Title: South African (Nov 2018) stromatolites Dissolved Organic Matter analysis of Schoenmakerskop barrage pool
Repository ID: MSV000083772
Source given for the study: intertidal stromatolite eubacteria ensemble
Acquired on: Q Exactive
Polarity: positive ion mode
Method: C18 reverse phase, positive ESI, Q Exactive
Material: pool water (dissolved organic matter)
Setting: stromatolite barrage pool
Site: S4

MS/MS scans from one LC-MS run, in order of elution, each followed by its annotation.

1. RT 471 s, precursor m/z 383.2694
(95.0492;54) (C6H7O+), (111.0441;37), (119.0492;221) (C8H7O+), (179.1067;70) (C11H15O2+), (181.0860;45), (192.1383;999) (C12H18NO+), (199.0964;149)
Annotation: The ion is C24H35N2O2+. Class: Benzene and substituted derivatives.

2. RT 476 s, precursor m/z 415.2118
(107.0856;182) (C8H11+), (119.0856;186) (C9H11+), (133.1008;199) (C10H13+), (145.1012;188) (C11H13+), (161.0962;177) (C11H13O+), (327.1597;572) (C20H23O4+), (351.1960;215) (C23H27O3+), (369.2071;256) (C23H29O4+), (397.2023;999) (C24H29O5+), (415.2125;711) (C24H31O6+ precursor)
Annotation: The ion is C24H31O6+.

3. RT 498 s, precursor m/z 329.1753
(81.0701;155) (C6H9+), (95.0855;185) (C7H11+), (107.0857;168) (C8H11+), (241.1225;157) (C16H17O2+), (269.1177;180) (C17H17O3+), (269.1539;154) (C18H21O2+), (283.1693;332) (C19H23O2+), (311.1279;233), (311.1644;494) (C20H23O3+), (329.1748;999) (C20H25O4+ precursor)
Annotation: The ion is C20H25O4+.

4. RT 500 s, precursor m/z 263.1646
(107.0855;313) (C8H11+), (119.0856;190) (C9H11+), (121.1012;164), (125.0960;163), (203.1064;162) (C13H15O2+), (203.1431;229) (C14H19O+), (221.1536;172), (245.1177;179), (245.1541;316) (C16H21O2+), (263.1644;999) (C16H23O3+ precursor)
Annotation: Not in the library, but it fragments like parthenolide (C=C1C(=O)OC2C1CCC(C)=CCCC1(C)OC21) offset by +14.0157 = +CH2. Formula C16H22O3, [M+H]+. The scaffold is a hypothesis.

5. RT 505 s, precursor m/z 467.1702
(121.1011;97), (137.0596;109) (C8H9O2+), (147.0440;116) (C9H7O2+), (165.0547;999) (C9H9O3+), (179.0702;193) (C10H11O3+), (255.1016;690) (C16H15O3+), (267.1016;118) (C17H15O3+), (389.1390;128) (C24H21O5+), (419.1483;147) (C25H23O6+), (467.1715;150) (C26H27O8+ precursor)
Annotation: Best ion formula, uncertain: C26H27O8+.
